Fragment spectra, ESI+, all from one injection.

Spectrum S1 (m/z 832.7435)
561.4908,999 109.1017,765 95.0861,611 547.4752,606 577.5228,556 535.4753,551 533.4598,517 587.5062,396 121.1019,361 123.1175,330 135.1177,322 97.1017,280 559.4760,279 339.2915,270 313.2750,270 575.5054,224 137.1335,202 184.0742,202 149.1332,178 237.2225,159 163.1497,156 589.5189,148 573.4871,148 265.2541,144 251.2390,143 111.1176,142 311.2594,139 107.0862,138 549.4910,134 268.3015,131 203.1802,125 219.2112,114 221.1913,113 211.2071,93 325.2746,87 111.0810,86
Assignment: Lipid: TG 49:3 (C52H94O6, [M+NH4]+). tR 27.2 min.
Fragment ions: 95.0861: C7H11+; 97.1017: C7H13+; 107.0862: C8H11+; 109.1017: C8H13+; 111.0810: C7H11O+; 111.1176: C8H15+; 121.1019: C9H13+; 123.1175: C9H15+; 135.1177: C10H15+; 137.1335: C10H17+; 149.1332: C11H17+; 163.1497: C12H19+; 203.1802: C15H23+; 211.2071: C14H27O+; 219.2112: C16H27+; 221.1913: C15H25O+; 237.2225: C16H29O+; 251.2390: C17H31O+; 265.2541: C18H33O+; 268.3015: C18H38N+; 311.2594: C19H35O3+; 313.2750: C19H37O3+; 325.2746: C20H37O3+; 339.2915: C21H39O3+; 533.4598: C34H61O4+; 535.4753: C34H63O4+; 547.4752: C35H63O4+; 549.4910: C35H65O4+; 559.4760: C36H63O4+; 561.4908: C36H65O4+; 575.5054: C37H67O4+; 577.5228: C37H69O4+; 587.5062: C38H67O4+

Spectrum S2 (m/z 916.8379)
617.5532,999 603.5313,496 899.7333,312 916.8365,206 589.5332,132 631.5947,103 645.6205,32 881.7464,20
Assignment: Tentative composition C58H110NO6+. tR 28.5 min.
Fragment ions: 617.5532: C40H73O4+; 631.5947: C41H77NO3+•; 916.8365: C58H110NO6+ precursor

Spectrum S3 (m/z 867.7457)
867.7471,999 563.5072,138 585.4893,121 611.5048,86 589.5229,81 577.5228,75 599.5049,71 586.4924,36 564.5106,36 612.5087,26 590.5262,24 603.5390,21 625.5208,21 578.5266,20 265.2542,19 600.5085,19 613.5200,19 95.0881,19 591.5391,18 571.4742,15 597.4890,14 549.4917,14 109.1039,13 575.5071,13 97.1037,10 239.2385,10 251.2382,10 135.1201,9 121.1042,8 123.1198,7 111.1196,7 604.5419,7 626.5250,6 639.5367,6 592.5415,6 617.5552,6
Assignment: C54H100NaO6+; most likely C54H100O6 as [M+Na]+. No structure assigned. Likely class: Glycerolipids. (p = 0.97). tR 28.0 min.
Fragment ions: 239.2385: C16H31O+; 251.2382: C17H31O+; 265.2542: C18H33O+; 549.4917: C35H65O4+; 563.5072: C36H67O4+; 575.5071: C37H67O4+; 577.5228: C37H69O4+; 589.5229: C38H69O4+; 591.5391: C38H71O4+; 597.4890: C37H66NaO4+; 603.5390: C39H71O4+; 611.5048: C38H68NaO4+; 613.5200: C38H70NaO4+; 617.5552: C40H73O4+; 625.5208: C39H70NaO4+; 639.5367: C40H72NaO4+; 867.7471: C54H100NaO6+ precursor

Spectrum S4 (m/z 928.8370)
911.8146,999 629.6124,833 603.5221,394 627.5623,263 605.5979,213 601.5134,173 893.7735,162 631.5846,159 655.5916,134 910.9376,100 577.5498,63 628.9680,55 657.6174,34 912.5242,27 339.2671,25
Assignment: Ion formula C59H110NO6+; adduct and structure open. Likely class: Glycerolipids. (p = 1.00). tR 28.4 min.
Fragment ions: 627.5623: C41H73NO3+•; 629.6124: C39H81O5+; 655.5916: C40H79O6+; 911.8146: C59H107O6+ (loss of NH3)

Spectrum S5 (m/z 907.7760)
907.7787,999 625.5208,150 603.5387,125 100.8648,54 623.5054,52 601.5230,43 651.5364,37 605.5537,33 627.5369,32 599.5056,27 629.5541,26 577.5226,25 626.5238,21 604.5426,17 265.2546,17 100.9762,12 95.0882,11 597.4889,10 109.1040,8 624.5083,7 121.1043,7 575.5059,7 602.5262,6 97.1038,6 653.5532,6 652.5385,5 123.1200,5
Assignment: Tentative composition C57H104NaO6+. tR 28.4 min.
Fragment ions: 265.2546: C18H33O+; 577.5226: C37H69O4+; 597.4889: C37H66NaO4+; 601.5230: C39H69O4+; 603.5387: C39H71O4+; 605.5537: C39H73O4+; 623.5054: C39H68NaO4+; 629.5541: C41H73O4+; 651.5364: C41H72NaO4+; 907.7787: C57H104NaO6+ precursor

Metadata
Species: Homo sapiens
Mass spectrometer: LTQ Orbitrap Velos
Run details: treatment: viral protein NSP1 plasmid; strain: HEK293T; time: 48 h; material: cells
Title: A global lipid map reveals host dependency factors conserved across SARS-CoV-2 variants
